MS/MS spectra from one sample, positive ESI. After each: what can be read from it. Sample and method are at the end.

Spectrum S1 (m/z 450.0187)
peak 314.9644 4, peak 296.9533 20, peak 250.0936 19, peak 216.9875 27 = C5H7NaO6P+, peak 200.9325 100, peak 198.9767 9 = C5H5NaO5P+, peak 136.0619 17 = C5H6N5+ protonated adenine, peak 120.9663 3, peak 97.0284 21 = C5H5O2+
Interpretation: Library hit: Adenosine 5'-diphosphate; C10H15N5O10P2; [M+Na]+; Nc1ncnc2c1ncn2C1OC(COP(=O)(O)OP(=O)(O)O)C(O)C1O. Compound class: Nucleosides, nucleotides, and analogues > Purine nucleotides. Eluted at 0.3 min.

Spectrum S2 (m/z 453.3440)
peak 453.3439 100 = C24H45N4O4+ precursor, peak 436.3382 5, peak 435.3329 71 = C24H43N4O3+ (H2O lost), peak 322.2489 46 = C18H32N3O2+, peak 227.1763 5 = C12H23N2O2+, peak 226.1914 11 = C12H24N3O+, peak 209.1650 44 = C12H21N2O+, peak 114.0915 48 = C6H12NO+, peak 113.1072 9 = C6H13N2+, peak 96.0810 17 = C6H10N+
Interpretation: Composition C24H45N4O4+; not identified further. Class: Lactams. Eluted at 2.9 min.

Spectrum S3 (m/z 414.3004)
peak 414.3009 100 = C26H40NO3+ precursor, peak 339.2684 68 = C24H35O+ (C2H5NO2 lost), peak 321.2578 38 = C24H33+ (C2H7NO3 lost), peak 215.1805 34 = C16H23+, peak 201.1647 40 = C15H21+, peak 175.1489 33 = C13H19+, peak 158.0820 41 = C7H12NO3+ (*C(C)CCC(=O)NCC(=O)O), peak 107.0861 30 = C8H11+, peak 95.0859 29 = C7H11+, peak 76.0396 82 = C2H6NO2+
Interpretation: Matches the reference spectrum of Glycoursodeoxycholic acid. Formula C26H43NO5, ion [M+H-2H2O]+, structure CC(CCC(=O)NCC(=O)O)C1CCC2C3C(O)CC4CC(O)CCC4(C)C3CCC12C. Eluted at 5.0 min.

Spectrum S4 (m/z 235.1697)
peak 235.1695 100 = C15H23O2+ precursor, peak 179.1069 27 = C11H15O2+ (C4H8 lost), peak 150.8094 1, peak 105.8960 1, peak 77.9391 1, peak 57.0704 18 = C4H9+
Interpretation: C15H23O2+; most likely C15H22O2 as [M+H]+. No structure assigned. Eluted at 6.3 min.
Structure candidates for C15H22O2 [M+H]+, most likely first: 3,5-Ditert-butyl-4-hydroxybenzaldehyde, CC(C)(C)c1cc(C=O)cc(C(C)(C)C)c1O (43%); 3,5-Di-tert-butylsalicylaldehyde, CC(C)(C)c1cc(C=O)c(O)c(C(C)(C)C)c1 (6%); something else (51%)

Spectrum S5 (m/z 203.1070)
peak 203.1067 100 = C13H15O2+ precursor, peak 185.0963 24 = C13H13O+ (H2O lost), peak 175.0755 9 = C11H11O2+ (C2H4 lost), peak 174.2030 5, peak 161.0965 38 = C11H13O+ (C2H2O lost), peak 111.9683 31, peak 110.8833 5
Interpretation: Composition C13H15O2+; not identified further. Eluted at 6.5 min.

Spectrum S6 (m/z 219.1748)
peak 219.1750 100 = C15H23O+ precursor, peak 203.1429 3 = C14H19O+ (CH4 lost), peak 190.0896 2, peak 154.9742 3, peak 135.0812 2 = C9H11O+ (C6H12 lost), peak 119.0863 2 = C9H11+, peak 57.0703 15 = C4H9+
Interpretation: C15H23O+; most likely C15H22O as [M+H]+. No structure assigned. Eluted at 6.6 min.
Structure candidates for C15H22O [M+H]+, most likely first: 3,5-Di-tert-butylbenzaldehyde, CC(C)(C)c1cc(C=O)cc(C(C)(C)C)c1 (13%); something else (87%)

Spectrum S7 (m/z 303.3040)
peak 303.3034 100 = C22H39+ precursor, peak 149.1327 33 = C11H17+, peak 135.1167 36 = C10H15+, peak 121.1010 37 = C9H13+, peak 109.1013 32 = C8H13+, peak 107.0854 16 = C8H11+, peak 95.0854 34 = C7H11+, peak 93.0701 12 = C7H9+, peak 81.0701 33 = C6H9+, peak 67.0546 12 = C5H7+
Interpretation: Composition C22H39+; not identified further. Eluted at 9.1 min.
Structure candidates for C22H40O [M+H-H2O]+, most likely first: 2-ethyl-3-[(2Z,5Z)-octadeca-2,5-dienyl]oxirane, CCCCCCCCCCCCC=CCC=CCC1OC1CC (5%); CCC=CCC=CCC=CC(O)CCCCCCCCCCC (in silico) (3%); 2-dodecyl-3-[(2Z,5Z)-octa-2,5-dienyl]oxirane, CCC=CCC=CCC1OC1CCCCCCCCCCCC (3%); something else (89%)

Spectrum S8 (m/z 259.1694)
peak 259.1696 100 = C17H23O2+ precursor, peak 203.1067 61 = C13H15O2+ (C4H8 lost), peak 188.0833 13 = C12H12O2+•, peak 57.0704 24 = C4H9+
Interpretation: Composition C17H23O2+; not identified further. Eluted at 9.8 min.

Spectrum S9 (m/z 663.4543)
peak 607.3915 17 = C38H56O4P+ (C4H8 lost), peak 552.3359 8, peak 551.3287 42 = C34H48O4P+, peak 496.2683 12, peak 495.2664 100 = C30H40O4P+, peak 440.2074 8, peak 439.2040 63 = C26H32O4P+, peak 383.1411 41 = C22H24O4P+, peak 327.0782 27 = C18H16O4P+, peak 57.0704 23
Interpretation: Neutral formula C42H63O4P ([M+H]+); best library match Tris(2,4-di-tert-butylphenyl)phosphate, SMILES CC(C)(C)c1ccc(OP(=O)(Oc2ccc(C(C)(C)C)cc2C(C)(C)C)Oc2ccc(C(C)(C)C)cc2C(C)(C)C)c(C(C)(C)C)c1. Eluted at 10.6 min.

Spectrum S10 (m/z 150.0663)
peak 150.0661 100 = C7H8N3O+ precursor, peak 123.0917 7, peak 123.0553 6 = C6H7N2O+ (HCN lost), peak 122.0711 8 = C6H8N3+ (CO lost), peak 109.0759 17, peak 109.0397 15 = C5H5N2O+ (C2H3N lost), peak 108.0554 10 = C5H6N3+ (C2H2O lost), peak 107.0604 8 = C6H7N2+ (HNCO lost), peak 68.0499 40 = C4H6N+ (C3H2N2O lost), peak 68.0134 7 = C3H2NO+ (C4H6N2 lost)
Interpretation: Composition C7H8N3O+; not identified further. Eluted at 11.7 min.

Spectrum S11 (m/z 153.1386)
peak 153.1386 100 = C9H17N2+ precursor, peak 136.0868 1, peak 124.0870 1, peak 112.0867 2, peak 112.0755 1, peak 111.0917 3 = C6H11N2+ (C3H6 lost), peak 111.0664 1, peak 110.0840 1, peak 110.0716 1, peak 71.0607 2 = C3H7N2+ (C6H10 lost)
Interpretation: Composition C9H17N2+; not identified further. Eluted at 11.8 min.

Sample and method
Instrument: Q Exactive
Run details: run type: standard; method: C18 reversed-phase UHPLC, Q Exactive, LC-MS/MS; material: Sigma chemical standard mixture
Dataset: ONR - Primary - Standards
